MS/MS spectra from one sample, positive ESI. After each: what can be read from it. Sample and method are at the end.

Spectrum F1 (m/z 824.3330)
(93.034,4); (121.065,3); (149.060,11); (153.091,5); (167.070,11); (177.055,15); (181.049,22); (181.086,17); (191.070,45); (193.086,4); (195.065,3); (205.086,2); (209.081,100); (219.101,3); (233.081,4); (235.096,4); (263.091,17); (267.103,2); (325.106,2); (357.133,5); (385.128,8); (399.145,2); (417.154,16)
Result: Ion C39H54NO18+, likely [M+NH4]+ of C39H50O18; structure open. (p = 0.98). Retention time: 299 s.
Fragment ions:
- 417.154 C22H25O8+
- 385.128 C21H21O7+
- 357.133 C20H21O6+
- 263.091 C14H15O5+
- 209.081 C11H13O4+
- 191.070 C11H11O3+
- 181.086 C10H13O3+
- 181.049 C9H9O4+
- 177.055 C10H9O3+
- 167.070 C9H11O3+
- 153.091 C9H13O2+
- 149.060 C9H9O2+
Candidates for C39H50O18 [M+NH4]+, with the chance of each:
- COc1cc(C2OCC3C(c4cc(OC)c(OC(CO)C(O)c5cc(OC)c(OC6OC(CO)C(O)C(O)C6O)c(OC)c5)c(OC)c4)OCC23)cc(OC)c1O, p=0.09
- COc1cc(C(O)C(CO)Oc2c(OC)cc(C3OCC4C(c5cc(OC)c(OC6OC(CO)C(O)C(O)C6O)c(OC)c5)OCC34)cc2OC)cc(OC)c1O, p=0.07
- something else, p=0.84

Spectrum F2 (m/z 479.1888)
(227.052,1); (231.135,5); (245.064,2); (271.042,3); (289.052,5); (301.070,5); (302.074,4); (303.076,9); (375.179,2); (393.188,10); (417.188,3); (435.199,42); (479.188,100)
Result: Ion C22H32NaO10+, likely [M+Na]+ of C22H32O10; structure open. (p = 0.95). Retention time: 302 s.
Fragment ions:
- 479.188 C22H32NaO10+ (precursor)
- 435.199 C21H32NaO8+ (CO2 lost)
- 417.188 C21H30NaO7+ (CH2O3 lost)
- 393.188 C19H30NaO7+ (C3H2O3 lost)
- 375.179 C19H28NaO6+
- 289.052 C9H14NaO9+
- 271.042 C9H12NaO8+
- 245.064 C8H14NaO7+
- 231.135 C13H20NaO2+
Candidates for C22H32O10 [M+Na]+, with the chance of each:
- CC1=CC(=O)CC(C)(C)C1C=CC(C)OC1OC(COC(=O)CC(=O)O)C(O)C(O)C1O (in silico), p=0.16
- something else, p=0.84

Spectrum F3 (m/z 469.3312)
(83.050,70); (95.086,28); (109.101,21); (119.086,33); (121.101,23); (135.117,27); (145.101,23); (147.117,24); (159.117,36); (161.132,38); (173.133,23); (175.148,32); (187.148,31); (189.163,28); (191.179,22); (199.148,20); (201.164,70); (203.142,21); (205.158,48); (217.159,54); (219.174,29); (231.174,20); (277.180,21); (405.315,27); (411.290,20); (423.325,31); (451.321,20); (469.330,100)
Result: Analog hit: a known compound | C=C(C)C1CCC2(C(=O)O)CCC3(C)C(CCC4C5(C)CCC(=O)C(C)(C)C5C(O)CC43C)C12 | [M+H]+ | delta -2.0157 | -H2. Ion C30H45O4+, neutral C30H44O4. Treat the relationship as a lead only. Retention time: 268 s.
Fragment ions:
- 469.330 C30H45O4+ (precursor)
- 451.321 C30H43O3+ (H2O lost)
- 405.315 C29H41O+ (CH2O2 + H2O lost)
- 231.174 C16H23O+
- 219.174 C15H23O+
- 217.159 C15H21O+
- 205.158 C14H21O+
- 203.142 C14H19O+
- 201.164 C15H21+
- 199.148 C15H19+
- 189.163 C14H21+
- 187.148 C14H19+
- 175.148 C13H19+
- 173.133 C13H17+
- 161.132 C12H17+
- 159.117 C12H15+
- 147.117 C11H15+
- 145.101 C11H13+
- 135.117 C10H15+
- 121.101 C9H13+
- 119.086 C9H11+
- 109.101 C8H13+
- 95.086 C7H11+

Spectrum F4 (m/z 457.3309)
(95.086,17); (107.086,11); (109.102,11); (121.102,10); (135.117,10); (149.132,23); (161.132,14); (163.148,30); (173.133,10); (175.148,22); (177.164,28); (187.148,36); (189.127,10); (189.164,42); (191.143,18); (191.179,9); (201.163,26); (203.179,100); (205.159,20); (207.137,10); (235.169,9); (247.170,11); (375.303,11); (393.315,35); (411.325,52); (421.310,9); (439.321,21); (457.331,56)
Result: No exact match. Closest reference: Maslinic acid, CC1(C)CCC2(C(=O)O)CCC3(C)C(=CCC4C5(C)CC(O)C(O)C(C)(C)C5CCC43C)C2C1 ([M+H]+ 473.3625), shifted by -16.0313 (-CH4). Ion C29H45O4+, neutral C29H44O4. Treat the relationship as a lead only. Retention time: 317 s.
Fragment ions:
- 457.331 C29H45O4+ (precursor)
- 439.321 C29H43O3+ (H2O lost)
- 421.310 C29H41O2+ (2 H2O lost)
- 411.325 C28H43O2+ (CH2O2 lost)
- 393.315 C28H41O+ (CH2O2 + H2O lost)
- 375.303 C28H39+ (CH6O4 lost)
- 205.159 C14H21O+
- 203.179 C15H23+
- 201.163 C15H21+
- 191.179 C14H23+
- 191.143 C13H19O+
- 189.164 C14H21+
- 189.127 C13H17O+
- 187.148 C14H19+
- 177.164 C13H21+
- 175.148 C13H19+
- 173.133 C13H17+
- 163.148 C12H19+
- 161.132 C12H17+
- 149.132 C11H17+
- 135.117 C10H15+
- 121.102 C9H13+
- 109.102 C8H13+
- 107.086 C8H11+
- 95.086 C7H11+

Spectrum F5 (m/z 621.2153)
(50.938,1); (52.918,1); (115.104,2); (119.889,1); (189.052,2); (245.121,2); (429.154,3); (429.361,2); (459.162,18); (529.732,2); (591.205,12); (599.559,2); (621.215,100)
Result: Ion C28H38NaO14+, likely [M+Na]+ of C28H38O14; structure open. (p = 0.94). Retention time: 216 s.
Fragment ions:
- 621.215 C28H38NaO14+ (precursor)
- 591.205 C27H36NaO13+ (CH2O lost)
- 459.162 C22H28NaO9+
- 189.052 C9H10NaO3+
Candidates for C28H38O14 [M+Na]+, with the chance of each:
- COc1cc(C2OCC(O)(Cc3cc(OC)c(OC4OC(CO)C(O)C(O)C4O)c(OC)c3)C2CO)cc(OC)c1O (in silico), p=0.08
- COc1cc(C2OC(c3cc(OC)c(OC4OC(CO)C(O)C(O)C4O)c(OC)c3)C(CO)C2CO)cc(OC)c1O, p=0.08
- something else, p=0.84

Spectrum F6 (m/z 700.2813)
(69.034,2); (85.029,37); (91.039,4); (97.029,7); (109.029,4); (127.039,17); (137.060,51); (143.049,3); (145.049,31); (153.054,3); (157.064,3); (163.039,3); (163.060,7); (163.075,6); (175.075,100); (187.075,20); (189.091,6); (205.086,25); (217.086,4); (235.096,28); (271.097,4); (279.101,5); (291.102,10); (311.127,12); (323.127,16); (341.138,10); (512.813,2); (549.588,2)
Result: Level 3: C32H42O16 | [M+NH4]+ | Pinoresinol diglucoside or isomer | OC1C(O)C(CO)OC(Oc2ccc(C3OCC4C(c5ccc(OC6OC(CO)C(O)C(O)C6O)c(OC)c5)OCC34)cc2OC)C1O. Retention time: 258 s.
Fragment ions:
- 341.138 C20H21O5+
- 323.127 C20H19O4+
- 311.127 C19H19O4+
- 291.102 C19H15O3+
- 271.097 C16H15O4+
- 235.096 C13H15O4+
- 217.086 C13H13O3+
- 205.086 C12H13O3+
- 189.091 C12H13O2+
- 187.075 C12H11O2+
- 175.075 C11H11O2+
- 153.054 C8H9O3+
- 143.049 C10H7O+
- 137.060 C8H9O2+
- 85.029 C4H5O2+

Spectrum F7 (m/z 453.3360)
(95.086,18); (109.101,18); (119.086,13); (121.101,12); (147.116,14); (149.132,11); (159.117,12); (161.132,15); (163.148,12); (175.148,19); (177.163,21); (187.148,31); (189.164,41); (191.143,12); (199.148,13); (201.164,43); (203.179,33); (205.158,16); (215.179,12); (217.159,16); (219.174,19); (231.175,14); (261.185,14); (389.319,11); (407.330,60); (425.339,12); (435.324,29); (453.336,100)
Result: Composition C30H45O3+; not identified further. (p = 1.00). Retention time: 317 s.
Fragment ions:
- 453.336 C30H45O3+ (precursor)
- 435.324 C30H43O2+ (H2O lost)
- 407.330 C29H43O+ (CH2O2 lost)
- 389.319 C29H41+ (CH2O2 + H2O lost)
- 261.185 C17H25O2+
- 231.175 C16H23O+
- 219.174 C15H23O+
- 217.159 C15H21O+
- 215.179 C16H23+
- 205.158 C14H21O+
- 203.179 C15H23+
- 201.164 C15H21+
- 199.148 C15H19+
- 191.143 C13H19O+
- 189.164 C14H21+
- 187.148 C14H19+
- 177.163 C13H21+
- 175.148 C13H19+
- 163.148 C12H19+
- 161.132 C12H17+
- 159.117 C12H15+
- 149.132 C11H17+
- 147.116 C11H15+
- 121.101 C9H13+
- 119.086 C9H11+
- 109.101 C8H13+
- 95.086 C7H11+

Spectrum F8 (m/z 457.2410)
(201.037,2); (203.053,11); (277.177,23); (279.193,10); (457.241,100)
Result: Ion C21H38NaO9+, likely [M+Na]+ of C21H38O9; structure open. (p = 0.99). Retention time: 264 s.
Fragment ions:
- 457.241 C21H38NaO9+ (precursor)
- 279.193 C15H28NaO3+
- 277.177 C15H26NaO3+
- 203.053 C6H12NaO6+
- 201.037 C6H10NaO6+

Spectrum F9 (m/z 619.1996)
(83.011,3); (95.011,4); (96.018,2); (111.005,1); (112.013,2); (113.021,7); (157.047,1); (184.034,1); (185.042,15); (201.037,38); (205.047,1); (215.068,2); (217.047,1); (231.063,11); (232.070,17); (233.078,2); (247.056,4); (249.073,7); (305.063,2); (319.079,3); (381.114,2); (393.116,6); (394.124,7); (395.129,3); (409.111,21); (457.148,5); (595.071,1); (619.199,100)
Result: Ion C28H36NaO14+, likely [M+Na]+ of C28H36O14; structure open. (p = 0.97). Retention time: 273 s.
Fragment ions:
- 619.199 C28H36NaO14+ (precursor)
- 457.148 C22H26NaO9+
- 409.111 C17H22NaO10+
- 394.124 C17H23NaO9+•
- 393.116 C17H22NaO9+
- 381.114 C16H22NaO9+
- 319.079 C14H16NaO7+
- 305.063 C13H14NaO7+
- 249.073 C11H14NaO5+
- 233.078 C11H14NaO4+
- 232.070 C11H13NaO4+•
- 231.063 C11H12NaO4+
- 215.068 C11H12NaO3+
- 201.037 C6H10NaO6+
- 185.042 C6H10NaO5+
- 113.021 C3H6NaO3+
- 95.011 C3H4NaO2+
- 83.011 C2H4NaO2+

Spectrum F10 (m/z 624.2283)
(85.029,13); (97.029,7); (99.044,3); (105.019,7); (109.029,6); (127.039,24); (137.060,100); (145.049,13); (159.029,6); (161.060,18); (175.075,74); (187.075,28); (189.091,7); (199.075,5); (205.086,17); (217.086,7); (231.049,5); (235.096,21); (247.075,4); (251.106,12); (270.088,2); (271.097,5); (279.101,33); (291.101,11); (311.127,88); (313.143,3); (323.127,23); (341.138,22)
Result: Ion C29H38NO14+, likely [M+NH4]+ of C29H34O14; structure open. (p = 0.97). Retention time: 299 s.
Fragment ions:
- 341.138 C20H21O5+
- 323.127 C20H19O4+
- 311.127 C19H19O4+
- 291.101 C19H15O3+
- 279.101 C18H15O3+
- 271.097 C16H15O4+
- 251.106 C17H15O2+
- 235.096 C13H15O4+
- 231.049 C9H11O7+
- 217.086 C13H13O3+
- 205.086 C12H13O3+
- 199.075 C13H11O2+
- 189.091 C12H13O2+
- 187.075 C12H11O2+
- 175.075 C11H11O2+
- 161.060 C10H9O2+
- 159.029 C6H7O5+
- 145.049 C6H9O4+
- 137.060 C8H9O2+
- 127.039 C6H7O3+
- 109.029 C6H5O2+
- 105.019 C3H5O4+
- 97.029 C5H5O2+
- 85.029 C4H5O2+

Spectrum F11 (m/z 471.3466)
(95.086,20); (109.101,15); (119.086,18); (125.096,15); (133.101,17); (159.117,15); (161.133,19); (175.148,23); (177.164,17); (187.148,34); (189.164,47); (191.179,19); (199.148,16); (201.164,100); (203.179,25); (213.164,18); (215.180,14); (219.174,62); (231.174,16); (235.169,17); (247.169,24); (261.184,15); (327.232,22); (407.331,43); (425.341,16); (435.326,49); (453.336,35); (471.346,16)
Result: Composition C30H47O4+; not identified further. (p = 1.00). Retention time: 317 s.
Fragment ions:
- 471.346 C30H47O4+ (precursor)
- 453.336 C30H45O3+ (H2O lost)
- 435.326 C30H43O2+ (2 H2O lost)
- 425.341 C29H45O2+ (CH2O2 lost)
- 407.331 C29H43O+ (CH2O2 + H2O lost)
- 327.232 C22H31O2+
- 261.184 C17H25O2+
- 247.169 C16H23O2+
- 235.169 C15H23O2+
- 231.174 C16H23O+
- 219.174 C15H23O+
- 215.180 C16H23+
- 213.164 C16H21+
- 203.179 C15H23+
- 201.164 C15H21+
- 199.148 C15H19+
- 191.179 C14H23+
- 189.164 C14H21+
- 187.148 C14H19+
- 177.164 C13H21+
- 175.148 C13H19+
- 161.133 C12H17+
- 159.117 C12H15+
- 133.101 C10H13+
- 125.096 C8H13O+
- 119.086 C9H11+
- 109.101 C8H13+
- 95.086 C7H11+

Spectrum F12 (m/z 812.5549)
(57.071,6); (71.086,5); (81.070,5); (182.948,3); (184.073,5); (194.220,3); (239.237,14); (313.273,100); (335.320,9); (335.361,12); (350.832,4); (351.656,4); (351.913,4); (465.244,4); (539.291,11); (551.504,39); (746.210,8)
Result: Head-group and chain ions give sulfoquinovosyldiacylglycerol: SQDG 16:0_16:0, C41H78O12S, [M+NH4]+. Retention time: 407 s.
Fragment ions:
- 551.504 C35H67O4+
- 539.291 C25H47O10S+
- 313.273 C19H37O3+
- 239.237 C16H31O+
- 81.070 C6H9+
- 71.086 C5H11+
- 57.071 C4H9+

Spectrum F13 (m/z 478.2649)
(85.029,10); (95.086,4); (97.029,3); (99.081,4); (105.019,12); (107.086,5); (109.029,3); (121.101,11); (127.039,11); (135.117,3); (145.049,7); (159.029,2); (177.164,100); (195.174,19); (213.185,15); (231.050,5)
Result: Ion C22H40NO10+, likely [M+NH4]+ of C22H36O10; structure open. (p = 0.99). Retention time: 294 s.
Fragment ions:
- 231.050 C9H11O7+
- 213.185 C13H25O2+
- 195.174 C13H23O+
- 177.164 C13H21+
- 145.049 C6H9O4+
- 127.039 C6H7O3+
- 121.101 C9H13+
- 107.086 C8H11+
- 105.019 C3H5O4+
- 95.086 C7H11+
- 85.029 C4H5O2+

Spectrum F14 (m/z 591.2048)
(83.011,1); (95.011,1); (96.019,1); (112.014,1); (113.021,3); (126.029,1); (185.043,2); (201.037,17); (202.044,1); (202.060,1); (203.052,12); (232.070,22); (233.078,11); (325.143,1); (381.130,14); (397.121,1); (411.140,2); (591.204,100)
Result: Level 3: related to the [M+Na]+ ion of a known compound, COc1ccc(C(OC2OC(CO)C(O)C(O)C2O)C(CO)Oc2ccc(C=CCO)cc2OC)cc1O, with +CH2O (+30.0106 Da). Formula C27H36O13, [M+Na]+. The link is tentative. Retention time: 268 s.
Fragment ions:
- 591.204 C27H36NaO13+ (precursor)
- 411.140 C21H24NaO7+
- 381.130 C20H22NaO6+
- 232.070 C11H13NaO4+•
- 203.052 C6H12NaO6+
- 201.037 C6H10NaO6+
- 185.043 C6H10NaO5+
- 113.021 C3H6NaO3+

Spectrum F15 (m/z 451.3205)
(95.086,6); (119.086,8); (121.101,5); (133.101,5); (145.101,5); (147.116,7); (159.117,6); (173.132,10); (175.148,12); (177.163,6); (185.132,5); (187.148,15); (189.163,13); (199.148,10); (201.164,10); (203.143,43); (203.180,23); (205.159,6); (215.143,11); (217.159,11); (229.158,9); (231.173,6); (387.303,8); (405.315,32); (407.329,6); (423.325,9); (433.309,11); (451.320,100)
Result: Composition C30H43O3+; not identified further. (p = 1.00). Retention time: 318 s.
Fragment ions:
- 451.320 C30H43O3+ (precursor)
- 433.309 C30H41O2+ (H2O lost)
- 423.325 C29H43O2+ (CO lost)
- 407.329 C29H43O+ (CO2 lost)
- 405.315 C29H41O+ (CH2O2 lost)
- 387.303 C29H39+ (CH2O2 + H2O lost)
- 229.158 C16H21O+
- 217.159 C15H21O+
- 215.143 C15H19O+
- 205.159 C14H21O+
- 203.180 C15H23+
- 203.143 C14H19O+
- 201.164 C15H21+
- 199.148 C15H19+
- 189.163 C14H21+
- 187.148 C14H19+
- 185.132 C14H17+
- 177.163 C13H21+
- 175.148 C13H19+
- 173.132 C13H17+
- 159.117 C12H15+
- 147.116 C11H15+
- 145.101 C11H13+
- 133.101 C10H13+
- 121.101 C9H13+
- 119.086 C9H11+
- 95.086 C7H11+

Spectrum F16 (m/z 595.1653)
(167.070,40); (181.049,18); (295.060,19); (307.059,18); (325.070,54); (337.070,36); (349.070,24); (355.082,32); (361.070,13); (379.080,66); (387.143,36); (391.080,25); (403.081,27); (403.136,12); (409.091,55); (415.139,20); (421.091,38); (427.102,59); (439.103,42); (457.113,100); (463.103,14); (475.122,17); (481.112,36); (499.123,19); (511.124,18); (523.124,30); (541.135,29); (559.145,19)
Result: Tentative: Vicenin 2 (C27H30O15, [M+H]+), O=c1cc(-c2ccc(O)cc2)oc2c(C3OC(CO)C(O)C(O)C3O)c(O)c(C3OC(CO)C(O)C(O)C3O)c(O)c12, or a close isomer. Retention time: 228 s.
Fragment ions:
- 559.145 C27H27O13+ (2 H2O lost)
- 541.135 C27H25O12+ (3 H2O lost)
- 523.124 C27H23O11+ (H8O4 lost)
- 511.124 C26H23O11+ (CH8O4 lost)
- 499.123 C25H23O11+ (C2H8O4 lost)
- 481.112 C25H21O10+
- 463.103 C25H19O9+
- 457.113 C23H21O10+
- 427.102 C22H19O9+
- 355.082 C19H15O7+
- 337.070 C19H13O6+
- 325.070 C18H13O6+
- 307.059 C18H11O5+
- 295.060 C17H11O5+

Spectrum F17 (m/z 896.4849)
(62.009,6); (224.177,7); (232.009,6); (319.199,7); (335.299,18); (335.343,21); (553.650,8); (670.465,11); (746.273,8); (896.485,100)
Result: Unknown. Retention time: 382 s.

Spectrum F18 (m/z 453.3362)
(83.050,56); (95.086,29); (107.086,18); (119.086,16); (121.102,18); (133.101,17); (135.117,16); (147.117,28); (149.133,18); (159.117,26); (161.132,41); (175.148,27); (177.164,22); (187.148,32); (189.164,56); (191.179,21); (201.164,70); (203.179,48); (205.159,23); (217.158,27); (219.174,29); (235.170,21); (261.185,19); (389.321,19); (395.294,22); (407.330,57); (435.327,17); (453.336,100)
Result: Composition C30H45O3+; not identified further. (p = 1.00). Retention time: 345 s.
Fragment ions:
- 453.336 C30H45O3+ (precursor)
- 435.327 C30H43O2+ (H2O lost)
- 407.330 C29H43O+ (CH2O2 lost)
- 395.294 C27H39O2+ (C3H6O lost)
- 389.321 C29H41+ (CH2O2 + H2O lost)
- 261.185 C17H25O2+
- 235.170 C15H23O2+
- 219.174 C15H23O+
- 217.158 C15H21O+
- 205.159 C14H21O+
- 203.179 C15H23+
- 201.164 C15H21+
- 191.179 C14H23+
- 189.164 C14H21+
- 187.148 C14H19+
- 177.164 C13H21+
- 175.148 C13H19+
- 161.132 C12H17+
- 159.117 C12H15+
- 149.133 C11H17+
- 147.117 C11H15+
- 135.117 C10H15+
- 133.101 C10H13+
- 121.102 C9H13+
- 119.086 C9H11+
- 107.086 C8H11+
- 95.086 C7H11+
- 83.050 C5H7O+

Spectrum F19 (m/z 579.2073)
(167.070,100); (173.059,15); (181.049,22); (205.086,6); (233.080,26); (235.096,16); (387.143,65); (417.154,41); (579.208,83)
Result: Composition C28H35O13+; not identified further. Likely class: Lignan glycosides. (p = 1.00). Retention time: 247 s.
Fragment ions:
- 579.208 C28H35O13+ (precursor)
- 417.154 C22H25O8+
- 387.143 C21H23O7+
- 235.096 C13H15O4+
- 233.080 C13H13O4+
- 205.086 C12H13O3+
- 181.049 C9H9O4+
- 173.059 C11H9O2+
- 167.070 C9H11O3+

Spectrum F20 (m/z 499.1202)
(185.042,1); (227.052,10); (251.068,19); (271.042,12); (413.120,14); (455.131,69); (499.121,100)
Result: Ion C23H24NaO11+, likely [M+Na]+ of C23H24O11; structure open. (p = 0.99). Retention time: 342 s.
Fragment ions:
- 499.121 C23H24NaO11+ (precursor)
- 455.131 C22H24NaO9+ (CO2 lost)
- 413.120 C20H22NaO8+ (C3H2O3 lost)
- 271.042 C9H12NaO8+
- 251.068 C14H12NaO3+
- 227.052 C8H12NaO6+
Candidates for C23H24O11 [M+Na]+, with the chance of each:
- O=C(O)CC(=O)OCC1OC(Oc2ccccc2COC(=O)c2ccccc2)C(O)C(O)C1O (in silico), p=0.20
- something else, p=0.80

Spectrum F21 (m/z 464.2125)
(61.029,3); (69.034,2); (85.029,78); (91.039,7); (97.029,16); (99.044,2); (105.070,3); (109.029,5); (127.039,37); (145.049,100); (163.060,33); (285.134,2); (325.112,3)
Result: Ion C20H34NO11+, likely [M+NH4]+ of C20H30O11; structure open. (p = 1.00). Retention time: 239 s.
Fragment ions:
- 163.060 C6H11O5+
- 145.049 C6H9O4+
- 127.039 C6H7O3+
- 109.029 C6H5O2+
- 97.029 C5H5O2+
- 91.039 C3H7O3+
- 85.029 C4H5O2+
Candidates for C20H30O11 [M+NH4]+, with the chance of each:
- OCC1OC(OCC2OC(OCCc3ccccc3)C(O)C(O)C2O)C(O)C(O)C1O, p=0.13
- Phenethyl sophoroside, OCC1OC(OC2C(OCCc3ccccc3)OC(CO)C(O)C2O)C(O)C(O)C1O, p=0.07
- something else, p=0.80

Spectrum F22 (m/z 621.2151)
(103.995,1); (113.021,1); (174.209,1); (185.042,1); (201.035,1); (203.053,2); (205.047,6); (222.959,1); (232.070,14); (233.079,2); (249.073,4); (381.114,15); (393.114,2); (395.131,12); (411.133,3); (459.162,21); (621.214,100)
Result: Ion C28H38NaO14+, likely [M+Na]+ of C28H38O14; structure open. Likely class: Lignan glycosides. (p = 0.99). Retention time: 250 s.
Fragment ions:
- 621.214 C28H38NaO14+ (precursor)
- 459.162 C22H28NaO9+
- 395.131 C17H24NaO9+
- 381.114 C16H22NaO9+
- 249.073 C11H14NaO5+
- 233.079 C11H14NaO4+
- 232.070 C11H13NaO4+•
- 205.047 C9H10NaO4+
- 203.053 C6H12NaO6+
- 185.042 C6H10NaO5+
Candidates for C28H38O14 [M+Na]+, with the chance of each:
- COc1cc(C=CCO)cc(OC)c1OC(CO)C(O)c1cc(OC)c(OC2OC(CO)C(O)C(O)C2O)c(OC)c1, p=0.44
- COc1cc(C(O)C(COC2OC(CO)C(O)C(O)C2O)Oc2c(OC)cc(CC=CO)cc2OC)cc(OC)c1O, p=0.04
- COc1cc(OC(CO)C(O)c2cc(OC)c(OC3OC(CO)C(O)C(O)C3O)c(OC)c2)c(OC)cc1C=CCO, p=0.04
- something else, p=0.48

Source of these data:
Organism or sample type: Teucrium scorodonia
Acquired on: Orbitrap Fusion
Material: stem
Setting: botanical garden, adult live plants
Data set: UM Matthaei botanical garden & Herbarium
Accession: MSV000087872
